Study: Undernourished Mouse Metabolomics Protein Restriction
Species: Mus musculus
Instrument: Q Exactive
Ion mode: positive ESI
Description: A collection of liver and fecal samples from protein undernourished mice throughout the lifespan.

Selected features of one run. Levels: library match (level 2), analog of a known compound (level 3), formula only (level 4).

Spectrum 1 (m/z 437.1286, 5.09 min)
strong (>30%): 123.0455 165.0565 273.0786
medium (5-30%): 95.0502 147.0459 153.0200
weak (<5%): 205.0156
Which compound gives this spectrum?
No confident match or formula.

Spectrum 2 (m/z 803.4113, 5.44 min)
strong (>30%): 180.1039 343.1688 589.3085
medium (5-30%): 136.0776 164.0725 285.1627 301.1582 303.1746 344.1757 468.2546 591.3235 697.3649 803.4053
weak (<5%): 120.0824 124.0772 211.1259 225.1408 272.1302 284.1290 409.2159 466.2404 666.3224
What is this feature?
Unknown.

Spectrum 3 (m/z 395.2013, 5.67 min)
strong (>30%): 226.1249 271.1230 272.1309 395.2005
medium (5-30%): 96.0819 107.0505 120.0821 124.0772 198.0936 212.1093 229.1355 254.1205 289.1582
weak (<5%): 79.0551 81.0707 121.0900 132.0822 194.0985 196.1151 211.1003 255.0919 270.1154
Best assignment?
Unassigned.

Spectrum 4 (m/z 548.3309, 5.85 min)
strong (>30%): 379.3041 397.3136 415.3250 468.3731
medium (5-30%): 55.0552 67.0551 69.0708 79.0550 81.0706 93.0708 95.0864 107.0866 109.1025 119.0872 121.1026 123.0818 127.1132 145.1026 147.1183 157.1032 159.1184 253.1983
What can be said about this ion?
C27H50NO8S+; most likely C27H46O8S as [M+NH4]+. No structure assigned.
Peak assignments: 55.0552 = C4H7+; 67.0551 = C5H7+; 69.0708 = C5H9+; 79.0550 = C6H7+; 81.0706 = C6H9+; 93.0708 = C7H9+; 95.0864 = C7H11+; 107.0866 = C8H11+; 253.1983 = C16H29S+; 397.3136 = C24H45O2S+ (loss of C3H5NO6); 415.3250 = C24H47O3S+ (loss of C3H3NO5)

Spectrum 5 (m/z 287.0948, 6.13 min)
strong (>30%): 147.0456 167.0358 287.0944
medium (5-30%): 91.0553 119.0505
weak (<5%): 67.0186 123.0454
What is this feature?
Ion C16H16ClN2O+; neutral C16H15ClN2O, RDBE 10; structure open.
Peak assignments: 67.0186 = C4H3O+; 91.0553 = C7H7+ (loss of C9H9ClN2O); 287.0944 = precursor

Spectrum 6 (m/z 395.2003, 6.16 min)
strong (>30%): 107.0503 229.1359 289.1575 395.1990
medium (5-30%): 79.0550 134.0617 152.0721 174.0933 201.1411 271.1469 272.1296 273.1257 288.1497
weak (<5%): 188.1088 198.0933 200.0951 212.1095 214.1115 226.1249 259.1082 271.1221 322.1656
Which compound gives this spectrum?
C23H27N2O4+; most likely C23H26N2O4 as [M+H]+. No structure assigned.
Peak assignments: 79.0550 = C6H7+; 107.0503 = C7H7O+; 259.1082 = C14H15N2O3+ (loss of C9H12O); 271.1469 = C21H19+ (loss of C2H8N2O4); 272.1296 = C16H18NO3+ (loss of C7H9NO); 273.1257 = C20H17O+ (loss of C3H10N2O3); 288.1497 = C21H20O+•; 289.1575 = C21H21O+ (loss of C2H6N2O3); 395.1990 = precursor

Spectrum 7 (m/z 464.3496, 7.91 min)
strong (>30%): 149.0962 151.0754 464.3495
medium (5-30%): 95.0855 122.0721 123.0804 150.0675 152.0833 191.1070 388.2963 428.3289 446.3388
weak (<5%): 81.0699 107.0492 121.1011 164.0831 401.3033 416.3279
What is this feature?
Ion formula C24H51NO5P+; adduct and structure open. Another ion of the same compound would help confirm this.
Peak assignments: 95.0855 = C7H11+; 123.0804 = C8H11O+; 149.0962 = C10H13O+; 151.0754 = C9H11O2+; 191.1070 = C12H15O2+; 388.2963 = C21H43NO3P+ (loss of C3H8O2); 428.3289 = C24H47NO3P+ (loss of 2 H2O); 446.3388 = C24H49NO4P+ (loss of H2O); 464.3495 = precursor

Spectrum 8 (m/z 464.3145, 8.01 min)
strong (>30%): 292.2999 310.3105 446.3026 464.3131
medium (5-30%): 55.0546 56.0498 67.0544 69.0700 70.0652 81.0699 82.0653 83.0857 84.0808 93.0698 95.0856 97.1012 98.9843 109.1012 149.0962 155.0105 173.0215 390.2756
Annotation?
C23H47NO6P+; most likely C23H46NO6P as [M+H]+. No structure assigned. Likely class: Glycerophospholipids.
Peak assignments: 55.0546 = C4H7+; 56.0498 = C3H6N+; 67.0544 = C5H7+; 69.0700 = C5H9+; 70.0652 = C4H8N+; 81.0699 = C6H9+; 82.0653 = C5H8N+; 83.0857 = C6H11+; 84.0808 = C5H10N+; 93.0698 = C7H9+; 95.0856 = C7H11+; 97.1012 = C7H13+; 98.9843 = H4O4P+; 109.1012 = C8H13+; 149.0962 = C10H13O+; 155.0105 = C3H8O5P+; 173.0215 = C3H10O6P+; 292.2999 = C20H38N+ (loss of C3H9O6P); 310.3105 = C20H40NO+ (loss of C3H7O5P); 390.2756 = C20H41NO4P+ (loss of C3H6O2); 446.3026 = C23H45NO5P+ (loss of H2O); 464.3131 = precursor
Possible structures for C23H46NO6P [M+H]+ (probability): 0.13 CCCCCC=CCC=CCCCCCCCCNCCOP(=O)(O)OCC(O)CO (in silico); 0.87 other

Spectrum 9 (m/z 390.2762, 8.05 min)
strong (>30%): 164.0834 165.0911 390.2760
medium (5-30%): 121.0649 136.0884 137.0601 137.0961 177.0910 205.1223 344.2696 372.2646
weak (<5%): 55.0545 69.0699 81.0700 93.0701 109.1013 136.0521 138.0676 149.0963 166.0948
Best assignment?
Ion C22H36N3O3+; neutral C22H35N3O3, RDBE 7; structure open.
Peak assignments: 81.0700 = C6H9+; 109.1013 = C8H13+; 121.0649 = C8H9O+; 136.0884 = C9H12O+•; 137.0601 = C8H9O2+; 137.0961 = C9H13O+; 164.0834 = C10H12O2+•; 165.0911 = C10H13O2+; 177.0910 = C11H13O2+; 205.1223 = C13H17O2+ (loss of C9H19N3O); 344.2696 = C21H34N3O+ (loss of CH2O2); 372.2646 = C22H34N3O2+ (loss of H2O); 390.2760 = precursor

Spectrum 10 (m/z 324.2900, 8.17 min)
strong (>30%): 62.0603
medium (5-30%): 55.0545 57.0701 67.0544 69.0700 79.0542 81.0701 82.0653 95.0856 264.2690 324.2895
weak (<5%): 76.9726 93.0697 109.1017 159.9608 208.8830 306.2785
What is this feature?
Fragments are those of a N-acylethanolamine. Mass fits NAE 18:2, C20H37NO2, as [M+H]+. Double-bond position and branching are not determined.
Peak assignments: 55.0545 = C4H7+; 57.0701 = C4H9+; 62.0603 = C2H8NO+; 67.0544 = C5H7+; 69.0700 = C5H9+; 79.0542 = C6H7+; 81.0701 = C6H9+; 82.0653 = C5H8N+; 93.0697 = C7H9+; 95.0856 = C7H11+; 109.1017 = C8H13+; 264.2690 = C18H34N+ (loss of C2H4O2); 324.2895 = precursor

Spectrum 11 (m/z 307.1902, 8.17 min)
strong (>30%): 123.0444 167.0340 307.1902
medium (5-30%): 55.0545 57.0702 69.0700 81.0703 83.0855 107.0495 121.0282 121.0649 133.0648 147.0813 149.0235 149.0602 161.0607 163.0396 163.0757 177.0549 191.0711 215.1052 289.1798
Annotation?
Ion formula C18H27O4+; adduct and structure open.
Peak assignments: 55.0545 = C4H7+; 57.0702 = C4H9+; 69.0700 = C5H9+; 81.0703 = C6H9+; 83.0855 = C6H11+; 107.0495 = C7H7O+; 121.0282 = C7H5O2+ (loss of C11H22O2); 121.0649 = C8H9O+ (loss of C10H18O3); 123.0444 = C7H7O2+ (loss of C11H20O2); 133.0648 = C9H9O+ (loss of C9H18O3); 147.0813 = C10H11O+ (loss of C8H16O3); 149.0235 = C8H5O3+ (loss of C10H22O); 149.0602 = C9H9O2+ (loss of C9H18O2); 161.0607 = C10H9O2+ (loss of C8H18O2); 163.0396 = C9H7O3+ (loss of C9H20O); 163.0757 = C10H11O2+ (loss of C8H16O2); 167.0340 = C8H7O4+ (loss of C10H20); 177.0549 = C10H9O3+ (loss of C8H18O); 191.0711 = C11H11O3+ (loss of C7H16O); 289.1798 = C18H25O3+ (loss of H2O); 307.1902 = precursor

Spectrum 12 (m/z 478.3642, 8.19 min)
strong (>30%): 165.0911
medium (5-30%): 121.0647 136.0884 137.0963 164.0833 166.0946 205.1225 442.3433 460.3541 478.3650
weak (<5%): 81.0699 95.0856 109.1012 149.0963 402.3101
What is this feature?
Formula C27H47N3O4 ([M+H]+), rings plus double bonds: 6. No structure assigned.
Peak assignments: 81.0699 = C6H9+; 109.1012 = C8H13+; 121.0647 = C8H9O+; 137.0963 = C9H13O+; 164.0833 = C10H12O2+•; 165.0911 = C10H13O2+; 205.1225 = C13H17O2+; 442.3433 = C27H44N3O2+ (loss of 2 H2O); 460.3541 = C27H46N3O3+ (loss of H2O); 478.3650 = precursor

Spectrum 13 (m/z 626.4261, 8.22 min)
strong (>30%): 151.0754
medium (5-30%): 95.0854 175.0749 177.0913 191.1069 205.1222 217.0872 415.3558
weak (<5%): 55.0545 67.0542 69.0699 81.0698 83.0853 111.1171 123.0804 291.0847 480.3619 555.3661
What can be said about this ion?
C34H60NO9+; most likely C34H56O9 as [M+NH4]+. No structure assigned. Likely class: Prenol lipids.
Peak assignments: 55.0545 = C4H7+; 69.0699 = C5H9+; 95.0854 = C7H11+; 123.0804 = C8H11O+; 151.0754 = C9H11O2+; 175.0749 = C11H11O2+; 177.0913 = C11H13O2+; 191.1069 = C12H15O2+; 205.1222 = C13H17O2+; 217.0872 = C13H13O3+; 415.3558 = C28H47O2+; 555.3661 = C34H51O6+ (loss of H9NO3)

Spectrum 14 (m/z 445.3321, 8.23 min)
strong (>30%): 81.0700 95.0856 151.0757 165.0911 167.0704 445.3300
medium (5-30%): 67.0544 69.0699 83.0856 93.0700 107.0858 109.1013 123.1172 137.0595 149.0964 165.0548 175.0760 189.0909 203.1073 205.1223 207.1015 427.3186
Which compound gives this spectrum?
Ion formula C28H45O4+; adduct and structure open.
Peak assignments: 67.0544 = C5H7+; 69.0699 = C5H9+; 81.0700 = C6H9+; 83.0856 = C6H11+; 93.0700 = C7H9+; 95.0856 = C7H11+; 107.0858 = C8H11+; 109.1013 = C8H13+; 123.1172 = C9H15+; 137.0595 = C8H9O2+; 149.0964 = C10H13O+; 151.0757 = C9H11O2+; 165.0548 = C9H9O3+; 165.0911 = C10H13O2+; 167.0704 = C9H11O3+; 175.0760 = C11H11O2+; 189.0909 = C12H13O2+; 203.1073 = C13H15O2+; 205.1223 = C13H17O2+; 207.1015 = C12H15O3+; 427.3186 = C28H43O3+ (loss of H2O); 445.3300 = precursor

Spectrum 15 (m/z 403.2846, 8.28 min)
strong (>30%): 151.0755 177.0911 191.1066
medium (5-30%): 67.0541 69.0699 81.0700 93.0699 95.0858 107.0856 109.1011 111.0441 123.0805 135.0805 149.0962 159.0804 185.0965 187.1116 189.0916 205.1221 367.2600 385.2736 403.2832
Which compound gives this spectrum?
Ion formula C25H39O4+; adduct and structure open. Likely class: Prenol lipids.
Peak assignments: 67.0541 = C5H7+; 69.0699 = C5H9+; 81.0700 = C6H9+; 93.0699 = C7H9+; 95.0858 = C7H11+; 107.0856 = C8H11+; 109.1011 = C8H13+; 111.0441 = C6H7O2+; 123.0805 = C8H11O+; 135.0805 = C9H11O+; 149.0962 = C10H13O+; 151.0755 = C9H11O2+; 159.0804 = C11H11O+; 177.0911 = C11H13O2+; 185.0965 = C13H13O+; 187.1116 = C13H15O+; 189.0916 = C12H13O2+; 191.1066 = C12H15O2+; 205.1221 = C13H17O2+ (loss of C12H22O2); 385.2736 = C25H37O3+ (loss of H2O); 403.2832 = precursor

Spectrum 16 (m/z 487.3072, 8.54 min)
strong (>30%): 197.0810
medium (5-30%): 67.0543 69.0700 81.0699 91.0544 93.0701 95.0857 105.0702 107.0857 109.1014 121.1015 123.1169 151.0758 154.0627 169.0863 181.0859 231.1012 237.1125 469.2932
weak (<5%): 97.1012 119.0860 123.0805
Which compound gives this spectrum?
Ion formula C29H43O6+; adduct and structure open.
Peak assignments: 67.0543 = C5H7+; 69.0700 = C5H9+; 81.0699 = C6H9+; 91.0544 = C7H7+; 93.0701 = C7H9+; 95.0857 = C7H11+; 97.1012 = C7H13+; 105.0702 = C8H9+; 107.0857 = C8H11+; 109.1014 = C8H13+; 119.0860 = C9H11+; 121.1015 = C9H13+; 123.0805 = C8H11O+; 123.1169 = C9H15+; 151.0758 = C9H11O2+; 169.0863 = C9H13O3+; 181.0859 = C10H13O3+; 197.0810 = C10H13O4+; 231.1012 = C14H15O3+; 237.1125 = C13H17O4+; 469.2932 = C29H41O5+ (loss of H2O)

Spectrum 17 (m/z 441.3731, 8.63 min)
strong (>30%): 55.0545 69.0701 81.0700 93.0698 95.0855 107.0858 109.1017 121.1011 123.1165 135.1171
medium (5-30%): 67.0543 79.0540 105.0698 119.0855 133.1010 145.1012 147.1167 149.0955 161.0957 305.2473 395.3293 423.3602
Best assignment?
Ion formula C30H49O2+; adduct and structure open.
Peak assignments: 55.0545 = C4H7+; 67.0543 = C5H7+; 69.0701 = C5H9+; 79.0540 = C6H7+; 81.0700 = C6H9+; 93.0698 = C7H9+; 95.0855 = C7H11+; 105.0698 = C8H9+; 107.0858 = C8H11+; 109.1017 = C8H13+; 119.0855 = C9H11+; 121.1011 = C9H13+; 123.1165 = C9H15+; 133.1010 = C10H13+; 135.1171 = C10H15+; 145.1012 = C11H13+; 147.1167 = C11H15+; 149.0955 = C10H13O+; 161.0957 = C11H13O+; 305.2473 = C20H33O2+ (loss of C10H16); 395.3293 = C28H43O+ (loss of C2H6O); 423.3602 = C30H47O+ (loss of H2O)

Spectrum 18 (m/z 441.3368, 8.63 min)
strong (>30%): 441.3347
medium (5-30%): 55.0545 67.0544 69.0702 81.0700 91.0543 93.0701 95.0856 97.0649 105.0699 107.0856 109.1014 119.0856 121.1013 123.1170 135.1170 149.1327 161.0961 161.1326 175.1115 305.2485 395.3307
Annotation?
Ion formula C29H45O3+; adduct and structure open. Likely class: Steroids and steroid derivatives.
Peak assignments: 55.0545 = C4H7+; 67.0544 = C5H7+; 69.0702 = C5H9+; 81.0700 = C6H9+; 91.0543 = C7H7+; 93.0701 = C7H9+; 95.0856 = C7H11+; 97.0649 = C6H9O+; 105.0699 = C8H9+; 107.0856 = C8H11+; 109.1014 = C8H13+; 119.0856 = C9H11+; 121.1013 = C9H13+; 123.1170 = C9H15+; 135.1170 = C10H15+; 149.1327 = C11H17+; 161.0961 = C11H13O+; 161.1326 = C12H17+; 175.1115 = C12H15O+; 305.2485 = C20H33O2+ (loss of C9H12O); 395.3307 = C28H43O+ (loss of CH2O2); 441.3347 = precursor

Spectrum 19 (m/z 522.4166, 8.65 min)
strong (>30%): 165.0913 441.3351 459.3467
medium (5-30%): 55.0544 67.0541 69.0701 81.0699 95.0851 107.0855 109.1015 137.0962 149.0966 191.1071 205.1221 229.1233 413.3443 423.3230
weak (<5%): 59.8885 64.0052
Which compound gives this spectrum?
C31H56NO5+; most likely C31H52O5 as [M+NH4]+. No structure assigned. Likely class: Prenol lipids.
Peak assignments: 55.0544 = C4H7+; 67.0541 = C5H7+; 69.0701 = C5H9+; 81.0699 = C6H9+; 95.0851 = C7H11+; 107.0855 = C8H11+; 109.1015 = C8H13+; 137.0962 = C9H13O+; 149.0966 = C10H13O+; 165.0913 = C10H13O2+; 191.1071 = C12H15O2+; 205.1221 = C13H17O2+; 229.1233 = C15H17O2+; 413.3443 = C28H45O2+ (loss of C3H11NO3); 441.3351 = C29H45O3+ (loss of C2H11NO2); 459.3467 = C29H47O4+ (loss of C2H9NO)

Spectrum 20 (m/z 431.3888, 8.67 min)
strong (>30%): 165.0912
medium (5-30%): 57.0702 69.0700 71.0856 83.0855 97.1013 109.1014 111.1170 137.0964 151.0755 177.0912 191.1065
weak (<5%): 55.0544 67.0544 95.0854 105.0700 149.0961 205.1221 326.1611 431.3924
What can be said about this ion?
[M+H]+ of C29H50O2. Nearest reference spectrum alpha-Tocopherol, Cc1c(C)c2c(c(C)c1O)CCC(C)(CCCC(C)CCCC(C)CCCC(C)C)O2; the fit is partial, so an isomer is as likely. The spectrum does not place double bonds or branches. (Lipids and lipid-like molecules > Prenol lipids).
Peak assignments: 57.0702 = C4H9+; 71.0856 = C5H11+; 83.0855 = C6H11+; 97.1013 = C7H13+; 111.1170 = C8H15+; 165.0912 = C10H13O2+; 431.3924 = precursor

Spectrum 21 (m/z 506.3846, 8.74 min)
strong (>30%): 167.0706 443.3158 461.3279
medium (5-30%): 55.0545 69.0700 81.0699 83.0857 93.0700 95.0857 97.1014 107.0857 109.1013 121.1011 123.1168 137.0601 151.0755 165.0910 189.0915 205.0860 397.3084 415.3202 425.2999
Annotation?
Ion formula C30H52NO5+; adduct and structure open.
Peak assignments: 55.0545 = C4H7+; 69.0700 = C5H9+; 81.0699 = C6H9+; 83.0857 = C6H11+; 93.0700 = C7H9+; 95.0857 = C7H11+; 97.1014 = C7H13+; 107.0857 = C8H11+; 109.1013 = C8H13+; 121.1011 = C9H13+; 123.1168 = C9H15+; 137.0601 = C8H9O2+; 151.0755 = C9H11O2+; 165.0910 = C10H13O2+; 167.0706 = C9H11O3+; 189.0915 = C12H13O2+; 205.0860 = C12H13O3+; 397.3084 = C27H41O2+ (loss of C3H11NO3); 415.3202 = C27H43O3+ (loss of C3H9NO2); 443.3158 = C28H43O4+ (loss of C2H9NO); 461.3279 = C28H45O5+ (loss of C2H7N)

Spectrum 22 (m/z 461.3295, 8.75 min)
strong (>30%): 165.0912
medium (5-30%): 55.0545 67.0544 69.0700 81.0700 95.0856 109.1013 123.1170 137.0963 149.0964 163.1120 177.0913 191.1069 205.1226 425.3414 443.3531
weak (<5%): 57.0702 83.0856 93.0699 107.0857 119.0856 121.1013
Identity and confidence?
Ion formula C28H45O5+; adduct and structure open.
Peak assignments: 55.0545 = C4H7+; 67.0544 = C5H7+; 69.0700 = C5H9+; 81.0700 = C6H9+; 83.0856 = C6H11+; 95.0856 = C7H11+; 109.1013 = C8H13+; 123.1170 = C9H15+; 137.0963 = C9H13O+; 149.0964 = C10H13O+; 163.1120 = C11H15O+; 165.0912 = C10H13O2+; 177.0913 = C11H13O2+; 191.1069 = C12H15O2+; 205.1226 = C13H17O2+
Possible structures for C28H44O5 [M+H]+ (probability): 0.10 Cc1c(C)c2c(c(C)c1OC(=O)CCC(=O)O)CCC(C)(CCCC(C)CCCC(C)C)O2; 0.04 Cc1c(C)c2c(c(C)c1O)CCC(C)(CCCC(C)CCCC(C)CCCC(=O)C(=O)O)O2 (in silico); 0.04 Cc1c(C)c(C(CC(=O)O)C(=O)O)c(C)c2c1OC(C)(CCCC(C)CCCC(C)C)CC2; 0.82 other

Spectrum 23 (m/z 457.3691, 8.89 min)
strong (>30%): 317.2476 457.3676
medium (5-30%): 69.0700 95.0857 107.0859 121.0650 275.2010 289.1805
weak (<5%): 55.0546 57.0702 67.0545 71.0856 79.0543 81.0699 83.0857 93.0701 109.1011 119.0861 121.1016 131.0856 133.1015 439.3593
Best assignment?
Ion formula C30H49O3+; adduct and structure open.
Peak assignments: 55.0546 = C4H7+; 57.0702 = C4H9+; 67.0545 = C5H7+; 69.0700 = C5H9+; 71.0856 = C5H11+; 79.0543 = C6H7+; 81.0699 = C6H9+; 83.0857 = C6H11+; 93.0701 = C7H9+; 95.0857 = C7H11+; 107.0859 = C8H11+; 109.1011 = C8H13+; 119.0861 = C9H11+; 121.0650 = C8H9O+; 121.1016 = C9H13+; 131.0856 = C10H11+; 133.1015 = C10H13+; 275.2010 = C18H27O2+ (loss of C12H22O); 289.1805 = C18H25O3+ (loss of C12H24); 317.2476 = C21H33O2+ (loss of C9H16O); 439.3593 = C30H47O2+ (loss of H2O); 457.3676 = precursor

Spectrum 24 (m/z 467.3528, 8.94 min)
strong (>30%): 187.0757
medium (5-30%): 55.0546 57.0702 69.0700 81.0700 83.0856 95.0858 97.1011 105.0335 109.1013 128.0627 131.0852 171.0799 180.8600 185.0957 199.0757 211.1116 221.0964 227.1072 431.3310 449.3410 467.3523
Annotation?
Ion formula C31H47O3+; adduct and structure open. Likely class: Prenol lipids.
Peak assignments: 55.0546 = C4H7+; 57.0702 = C4H9+; 69.0700 = C5H9+; 81.0700 = C6H9+; 83.0856 = C6H11+; 95.0858 = C7H11+; 97.1011 = C7H13+; 105.0335 = C7H5O+; 109.1013 = C8H13+; 131.0852 = C10H11+; 171.0799 = C12H11O+; 185.0957 = C13H13O+; 187.0757 = C12H11O2+; 199.0757 = C13H11O2+; 211.1116 = C15H15O+; 221.0964 = C16H13O+; 227.1072 = C15H15O2+; 431.3310 = C31H43O+ (loss of 2 H2O); 449.3410 = C31H45O2+ (loss of H2O); 467.3523 = precursor

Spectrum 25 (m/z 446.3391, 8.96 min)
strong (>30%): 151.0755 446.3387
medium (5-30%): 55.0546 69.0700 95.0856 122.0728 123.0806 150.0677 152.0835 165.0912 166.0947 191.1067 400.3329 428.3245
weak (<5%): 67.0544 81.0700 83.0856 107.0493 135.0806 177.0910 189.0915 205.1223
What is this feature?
Ion C26H44N3O3+; neutral C26H43N3O3, RDBE 7; structure open.
Peak assignments: 55.0546 = C4H7+; 69.0700 = C5H9+; 81.0700 = C6H9+; 83.0856 = C6H11+; 95.0856 = C7H11+; 123.0806 = C8H11O+; 135.0806 = C9H11O+; 150.0677 = C9H10O2+•; 151.0755 = C9H11O2+; 165.0912 = C10H13O2+; 177.0910 = C11H13O2+; 189.0915 = C12H13O2+; 191.1067 = C12H15O2+; 205.1223 = C13H17O2+; 400.3329 = C25H42N3O+ (loss of CH2O2); 428.3245 = C26H42N3O2+ (loss of H2O); 446.3387 = precursor
